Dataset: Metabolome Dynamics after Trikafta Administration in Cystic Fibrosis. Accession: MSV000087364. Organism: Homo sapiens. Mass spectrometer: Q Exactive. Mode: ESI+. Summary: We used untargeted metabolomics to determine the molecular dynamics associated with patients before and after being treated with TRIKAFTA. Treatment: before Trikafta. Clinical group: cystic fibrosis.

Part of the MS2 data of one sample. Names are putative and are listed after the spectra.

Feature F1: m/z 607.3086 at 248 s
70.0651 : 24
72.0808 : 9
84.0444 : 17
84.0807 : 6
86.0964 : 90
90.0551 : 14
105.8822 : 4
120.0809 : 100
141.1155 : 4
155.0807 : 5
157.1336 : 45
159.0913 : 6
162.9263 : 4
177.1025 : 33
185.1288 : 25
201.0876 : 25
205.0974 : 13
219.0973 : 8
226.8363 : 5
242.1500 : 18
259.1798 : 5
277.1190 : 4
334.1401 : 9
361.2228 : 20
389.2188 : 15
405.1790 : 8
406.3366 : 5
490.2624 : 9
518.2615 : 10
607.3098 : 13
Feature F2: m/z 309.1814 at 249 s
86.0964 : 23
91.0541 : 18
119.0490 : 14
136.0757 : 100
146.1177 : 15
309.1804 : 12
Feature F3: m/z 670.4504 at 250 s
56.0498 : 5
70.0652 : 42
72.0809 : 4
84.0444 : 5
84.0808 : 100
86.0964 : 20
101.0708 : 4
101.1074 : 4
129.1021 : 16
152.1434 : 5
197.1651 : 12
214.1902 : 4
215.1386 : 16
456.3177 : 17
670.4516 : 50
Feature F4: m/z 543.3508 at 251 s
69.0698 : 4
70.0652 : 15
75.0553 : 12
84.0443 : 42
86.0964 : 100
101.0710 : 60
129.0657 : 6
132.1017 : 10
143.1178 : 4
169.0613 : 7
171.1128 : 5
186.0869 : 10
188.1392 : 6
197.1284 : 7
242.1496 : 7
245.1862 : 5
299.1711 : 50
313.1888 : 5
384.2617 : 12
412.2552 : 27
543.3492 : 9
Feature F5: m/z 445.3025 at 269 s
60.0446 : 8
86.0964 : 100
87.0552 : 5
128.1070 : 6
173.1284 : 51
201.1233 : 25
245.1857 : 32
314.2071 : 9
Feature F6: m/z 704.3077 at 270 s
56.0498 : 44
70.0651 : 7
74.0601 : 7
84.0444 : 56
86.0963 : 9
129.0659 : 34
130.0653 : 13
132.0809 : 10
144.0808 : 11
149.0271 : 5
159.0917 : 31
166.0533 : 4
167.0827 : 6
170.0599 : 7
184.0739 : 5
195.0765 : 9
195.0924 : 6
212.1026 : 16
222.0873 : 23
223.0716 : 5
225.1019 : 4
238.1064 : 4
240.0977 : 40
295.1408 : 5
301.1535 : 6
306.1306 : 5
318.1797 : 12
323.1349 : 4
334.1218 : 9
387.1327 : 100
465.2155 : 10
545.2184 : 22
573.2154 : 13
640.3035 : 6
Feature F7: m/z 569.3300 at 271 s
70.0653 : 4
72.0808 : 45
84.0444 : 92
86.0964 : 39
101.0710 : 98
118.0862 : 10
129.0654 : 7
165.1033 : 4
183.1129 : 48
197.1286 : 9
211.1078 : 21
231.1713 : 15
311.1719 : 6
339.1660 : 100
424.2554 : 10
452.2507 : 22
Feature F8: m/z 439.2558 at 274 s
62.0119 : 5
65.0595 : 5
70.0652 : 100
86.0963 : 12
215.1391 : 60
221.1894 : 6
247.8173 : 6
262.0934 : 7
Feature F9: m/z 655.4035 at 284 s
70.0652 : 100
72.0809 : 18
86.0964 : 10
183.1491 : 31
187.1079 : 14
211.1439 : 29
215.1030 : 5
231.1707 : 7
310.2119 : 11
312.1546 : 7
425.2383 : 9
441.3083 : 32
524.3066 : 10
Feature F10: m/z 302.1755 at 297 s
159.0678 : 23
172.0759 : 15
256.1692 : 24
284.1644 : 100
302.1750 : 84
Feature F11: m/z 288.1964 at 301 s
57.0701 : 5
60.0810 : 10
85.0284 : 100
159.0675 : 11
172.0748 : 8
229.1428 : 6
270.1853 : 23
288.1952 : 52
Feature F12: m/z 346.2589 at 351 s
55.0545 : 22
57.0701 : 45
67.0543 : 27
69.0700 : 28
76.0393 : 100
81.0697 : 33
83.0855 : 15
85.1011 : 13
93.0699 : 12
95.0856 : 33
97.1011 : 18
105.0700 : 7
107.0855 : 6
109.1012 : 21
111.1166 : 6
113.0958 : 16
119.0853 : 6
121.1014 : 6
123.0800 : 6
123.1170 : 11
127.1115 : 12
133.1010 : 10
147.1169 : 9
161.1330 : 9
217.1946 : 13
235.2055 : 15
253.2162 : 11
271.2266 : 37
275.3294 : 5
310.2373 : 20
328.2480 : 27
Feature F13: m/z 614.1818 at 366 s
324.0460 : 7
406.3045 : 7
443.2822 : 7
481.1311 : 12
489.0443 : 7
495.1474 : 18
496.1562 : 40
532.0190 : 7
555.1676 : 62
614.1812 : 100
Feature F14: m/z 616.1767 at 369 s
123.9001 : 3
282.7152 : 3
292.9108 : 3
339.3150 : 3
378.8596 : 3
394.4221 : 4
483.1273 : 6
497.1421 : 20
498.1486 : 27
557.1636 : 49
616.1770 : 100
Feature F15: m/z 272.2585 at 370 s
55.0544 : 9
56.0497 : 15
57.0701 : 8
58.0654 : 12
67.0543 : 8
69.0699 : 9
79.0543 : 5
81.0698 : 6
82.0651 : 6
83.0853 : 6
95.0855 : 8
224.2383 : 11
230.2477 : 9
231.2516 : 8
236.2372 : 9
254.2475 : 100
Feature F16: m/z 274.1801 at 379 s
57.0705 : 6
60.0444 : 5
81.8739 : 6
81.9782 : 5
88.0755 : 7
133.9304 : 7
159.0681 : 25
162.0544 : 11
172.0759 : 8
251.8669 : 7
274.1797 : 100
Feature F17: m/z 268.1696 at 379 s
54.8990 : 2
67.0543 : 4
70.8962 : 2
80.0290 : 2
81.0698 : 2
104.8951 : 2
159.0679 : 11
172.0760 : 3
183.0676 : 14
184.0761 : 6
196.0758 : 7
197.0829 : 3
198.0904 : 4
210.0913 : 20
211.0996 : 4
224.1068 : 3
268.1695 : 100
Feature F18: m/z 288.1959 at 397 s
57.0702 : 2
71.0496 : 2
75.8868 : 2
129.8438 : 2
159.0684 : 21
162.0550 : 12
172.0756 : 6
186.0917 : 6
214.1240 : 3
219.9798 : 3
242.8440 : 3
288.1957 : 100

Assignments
F1 (607.3086): Ion C28H43N6O9+, likely [M+H]+ of C28H42N6O9; structure open. Likely class: Polypeptides.
Fragment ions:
m/z 70.0651 C4H8N+
m/z 72.0808 C4H10N+
m/z 84.0444 C4H6NO+
m/z 84.0807 C5H10N+
m/z 86.0964 C5H12N+
m/z 90.0551 C3H8NO2+
m/z 120.0809 C8H10N+
m/z 155.0807 C7H11N2O2+
m/z 157.1336 C8H17N2O+
m/z 159.0913 C10H11N2+
m/z 177.1025 C10H13N2O+
m/z 185.1288 C9H17N2O2+
m/z 205.0974 C11H13N2O2+
m/z 219.0973 C8H15N2O5+
m/z 242.1500 C11H20N3O3+
m/z 259.1798 C16H23N2O+
m/z 334.1401 C16H20N3O5+
m/z 389.2188 C20H29N4O4+
m/z 518.2615 C25H36N5O7+ (loss of C3H7NO2)
m/z 607.3098 C28H43N6O9+ precursor
F2 (309.1814): Ion C16H25N2O4+, likely [M+H]+ of C16H24N2O4; structure open. Likely class: Carboxylic acids and derivatives.
Fragment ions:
m/z 86.0964 C5H12N+
m/z 91.0541 C7H7+
m/z 119.0490 C8H7O+ (loss of C8H18N2O3)
m/z 136.0757 C8H10NO+ (loss of C8H15NO3)
m/z 146.1177 C7H16NO2+ (loss of C9H9NO2)
m/z 309.1804 C16H25N2O4+ precursor
Possible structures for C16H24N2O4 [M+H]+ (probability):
COC(=O)C(CC(C)C)NC(=O)C(N)Cc1ccc(O)cc1 (in silico): 21%
not listed: 79%
F3 (670.4504): Ion C32H60N7O8+, likely [M+H]+ of C32H59N7O8; structure open.
Fragment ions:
m/z 56.0498 C3H6N+
m/z 70.0652 C4H8N+
m/z 72.0809 C4H10N+
m/z 84.0444 C4H6NO+
m/z 84.0808 C5H10N+
m/z 86.0964 C5H12N+
m/z 101.0708 C4H9N2O+
m/z 101.1074 C5H13N2+
m/z 129.1021 C6H13N2O+
m/z 152.1434 C10H18N+
m/z 197.1651 C11H21N2O+
m/z 215.1386 C10H19N2O3+
m/z 456.3177 C22H42N5O5+
m/z 670.4516 C32H60N7O8+ precursor
F4 (543.3508): Ion C25H47N6O7+, likely [M+H]+ of C25H46N6O7; structure open. Likely class: Carboxylic acids and derivatives.
Fragment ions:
m/z 69.0698 C5H9+
m/z 70.0652 C4H8N+
m/z 75.0553 C2H7N2O+
m/z 84.0443 C4H6NO+
m/z 86.0964 C5H12N+
m/z 101.0710 C4H9N2O+
m/z 129.0657 C5H9N2O2+
m/z 132.1017 C6H14NO2+
m/z 143.1178 C7H15N2O+
m/z 169.0613 C7H9N2O3+
m/z 171.1128 C8H15N2O2+
m/z 186.0869 C7H12N3O3+
m/z 188.1392 C8H18N3O2+
m/z 197.1284 C10H17N2O2+
m/z 242.1496 C11H20N3O3+
m/z 245.1862 C12H25N2O3+
m/z 299.1711 C13H23N4O4+
m/z 412.2552 C19H34N5O5+ (loss of C6H13NO2)
m/z 543.3492 C25H47N6O7+ precursor
F5 (445.3025): Ion C21H41N4O6+, likely [M+H]+ of C21H40N4O6; structure open.
Fragment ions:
m/z 60.0446 C2H6NO+
m/z 86.0964 C5H12N+
m/z 87.0552 C3H7N2O+
m/z 128.1070 C7H14NO+
m/z 173.1284 C8H17N2O2+
m/z 201.1233 C9H17N2O3+
m/z 245.1857 C12H25N2O3+
m/z 314.2071 C15H28N3O4+ (loss of C6H13NO2)
F6 (704.3077): Ion C32H46N7O9S+, likely [M+H]+ of C32H45N7O9S; structure open.
Fragment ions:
m/z 56.0498 C3H6N+
m/z 70.0651 C4H8N+
m/z 74.0601 C3H8NO+
m/z 84.0444 C4H6NO+
m/z 86.0963 C5H12N+
m/z 129.0659 C5H9N2O2+
m/z 130.0653 C9H8N+
m/z 132.0809 C9H10N+
m/z 144.0808 C10H10N+
m/z 149.0271 C5H9O3S+
m/z 159.0917 C10H11N2+
m/z 166.0533 C5H12NO3S+
m/z 195.0765 C9H11N2O3+
m/z 212.1026 C9H14N3O3+
m/z 222.0873 C10H12N3O3+
m/z 223.0716 C10H11N2O4+
m/z 240.0977 C10H14N3O4+
m/z 295.1408 C13H19N4O4+
F7 (569.3300): Ion C26H45N6O8+, likely [M+H]+ of C26H44N6O8; structure open. Likely class: Polypeptides.
Fragment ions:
m/z 70.0653 C4H8N+
m/z 72.0808 C4H10N+
m/z 84.0444 C4H6NO+
m/z 86.0964 C5H12N+
m/z 101.0710 C4H9N2O+
m/z 118.0862 C5H12NO2+
m/z 129.0654 C5H9N2O2+
m/z 183.1129 C9H15N2O2+
m/z 197.1286 C10H17N2O2+
m/z 211.1078 C10H15N2O3+
m/z 231.1713 C11H23N2O3+
m/z 311.1719 C14H23N4O4+
m/z 339.1660 C15H23N4O5+
m/z 424.2554 C20H34N5O5+ (loss of C6H11NO3)
m/z 452.2507 C21H34N5O6+ (loss of C5H11NO2)
Possible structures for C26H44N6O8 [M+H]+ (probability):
CCC(C)C(NC(=O)C(CCC(N)=O)NC(=O)C(NC(=O)C1CCC(=O)N1)C(C)C)C(=O)NC(C(=O)O)C(C)C (in silico): 6%
CC(C)CC(NC(=O)C(CCC(N)=O)NC(=O)C(NC(=O)C1CCC(=O)N1)C(C)C)C(=O)NC(C(=O)O)C(C)C (in silico): 5%
not listed: 89%
F8 (439.2558): Ion C21H35N4O6+, likely [M+H]+ of C21H34N4O6; structure open. Likely class: Polypeptides.
Fragment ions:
m/z 70.0652 C4H8N+
m/z 86.0963 C5H12N+
m/z 215.1391 C10H19N2O3+
m/z 221.1894 C15H25O+
Possible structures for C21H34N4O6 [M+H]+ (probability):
CCC(C)C(NC(=O)C1CCC(=O)N1)C(=O)N1CCCC1C(=O)NC(C(=O)O)C(C)C (in silico): 7%
CC(C)CC(NC(=O)C1CCC(=O)N1)C(=O)N1CCCC1C(=O)NC(C(=O)O)C(C)C (in silico): 5%
not listed: 88%
F9 (655.4035): Ion C31H55N6O9+, likely [M+H]+ of C31H54N6O9; structure open.
Fragment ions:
m/z 70.0652 C4H8N+
m/z 72.0809 C4H10N+
m/z 86.0964 C5H12N+
m/z 183.1491 C10H19N2O+
m/z 187.1079 C8H15N2O3+
m/z 211.1439 C11H19N2O2+
m/z 231.1707 C11H23N2O3+
m/z 310.2119 C16H28N3O3+
m/z 312.1546 C14H22N3O5+
m/z 425.2383 C20H33N4O6+
m/z 524.3066 C25H42N5O7+ (loss of C6H13NO2)
F10 (302.1755): Ion C18H24NO3+, likely [M+H]+ of C18H23NO3; structure open. Likely class: Quinolines and derivatives.
Fragment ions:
m/z 159.0678 C10H9NO+•
m/z 172.0759 C11H10NO+ (loss of C7H14O2)
m/z 256.1692 C17H22NO+ (loss of CH2O2)
m/z 284.1644 C18H22NO2+ (loss of H2O)
m/z 302.1750 C18H24NO3+ precursor
F11 (288.1964): Composition C18H26NO2+; not identified further. Likely class: Quinolines and derivatives.
Fragment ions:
m/z 57.0701 C4H9+
m/z 60.0810 C3H10N+
m/z 85.0284 C4H5O2+
m/z 159.0675 C10H9NO+•
m/z 172.0748 C11H10NO+ (loss of C7H16O)
m/z 270.1853 C18H24NO+ (loss of H2O)
m/z 288.1952 C18H26NO2+ precursor
F12 (346.2589): Level 3: related to the [M+H]+ ion of 3-hydroxytetradecanoyl glycine, CCCCCCCCCCCC(O)CC(=O)NCC(=O)O, with +C2H4O (+44.0262 Da). Ion C18H36NO5+, neutral C18H35NO5. The link is tentative.
Fragment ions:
m/z 55.0545 C4H7+
m/z 57.0701 C4H9+
m/z 67.0543 C5H7+
m/z 69.0700 C5H9+
m/z 76.0393 C2H6NO2+
m/z 81.0697 C6H9+
m/z 83.0855 C6H11+
m/z 85.1011 C6H13+
m/z 93.0699 C7H9+
m/z 95.0856 C7H11+
m/z 97.1011 C7H13+
m/z 107.0855 C8H11+
m/z 109.1012 C8H13+
m/z 111.1166 C8H15+
m/z 113.0958 C7H13O+
m/z 121.1014 C9H13+
m/z 123.0800 C8H11O+
m/z 123.1170 C9H15+
m/z 127.1115 C8H15O+
m/z 235.2055 C16H27O+ (loss of C2H9NO4)
m/z 253.2162 C16H29O2+ (loss of C2H7NO3)
m/z 328.2480 C18H34NO4+ (loss of H2O)
F13 (614.1818): Not annotated.
F14 (616.1767): No confident match or formula.
F15 (272.2585): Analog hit: 1-(hydroxyamino)pentadecan-2-ol | CCCCCCCCCCCCCC(O)CNO | [M+H]+ | delta +12.0000 | +C. Formula C16H33NO2, [M+H]+. The link is tentative.
Fragment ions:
m/z 55.0544 C4H7+
m/z 56.0497 C3H6N+
m/z 57.0701 C4H9+
m/z 67.0543 C5H7+
m/z 69.0699 C5H9+
m/z 79.0543 C6H7+ (loss of C10H27NO2)
m/z 81.0698 C6H9+ (loss of C10H25NO2)
m/z 82.0651 C5H8N+ (loss of C11H26O2)
m/z 83.0853 C6H11+ (loss of C10H23NO2)
m/z 95.0855 C7H11+ (loss of C9H23NO2)
m/z 224.2383 C15H30N+ (loss of CH4O2)
m/z 236.2372 C16H30N+ (loss of 2 H2O)
m/z 254.2475 C16H32NO+ (loss of H2O)
F16 (274.1801): Composition C17H24NO2+; not identified further.
Fragment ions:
m/z 57.0705 C4H9+
m/z 60.0444 C2H6NO+
m/z 88.0755 C4H10NO+ (loss of C13H14O)
m/z 159.0681 C10H9NO+•
m/z 162.0544 C9H8NO2+ (loss of C8H16)
m/z 172.0759 C11H10NO+ (loss of C6H14O)
m/z 274.1797 C17H24NO2+ precursor
Possible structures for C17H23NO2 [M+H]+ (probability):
2-(8-hydroxyoctyl)-1H-quinolin-4-one, O=c1cc(CCCCCCCCO)[nH]c2ccccc12: 9%
1-hydroxy-2-octylquinolin-4-one, CCCCCCCCc1cc(=O)c2ccccc2n1O: 5%
not listed: 86%
F17 (268.1696): C18H22NO+ fits the precursor and fragments; [M+H]+ of C18H21NO. Structure not assigned.
Fragment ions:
m/z 67.0543 C5H7+
m/z 81.0698 C6H9+ (loss of C12H13NO)
m/z 159.0679 C10H9NO+•
m/z 172.0760 C11H10NO+ (loss of C7H12)
m/z 183.0676 C12H9NO+•
m/z 184.0761 C12H10NO+ (loss of C6H12)
m/z 196.0758 C13H10NO+ (loss of C5H12)
m/z 197.0829 C13H11NO+•
m/z 198.0904 C13H12NO+ (loss of C5H10)
m/z 210.0913 C14H12NO+ (loss of C4H10)
m/z 211.0996 C14H13NO+•
m/z 224.1068 C15H14NO+ (loss of C3H8)
m/z 268.1695 C18H22NO+ precursor
F18 (288.1959): Composition C18H26NO2+; not identified further.
Fragment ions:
m/z 57.0702 C4H9+
m/z 71.0496 C4H7O+
m/z 159.0684 C10H9NO+•
m/z 162.0550 C9H8NO2+ (loss of C9H18)
m/z 172.0756 C11H10NO+ (loss of C7H16O)
m/z 186.0917 C12H12NO+ (loss of C6H14O)
m/z 288.1957 C18H26NO2+ precursor
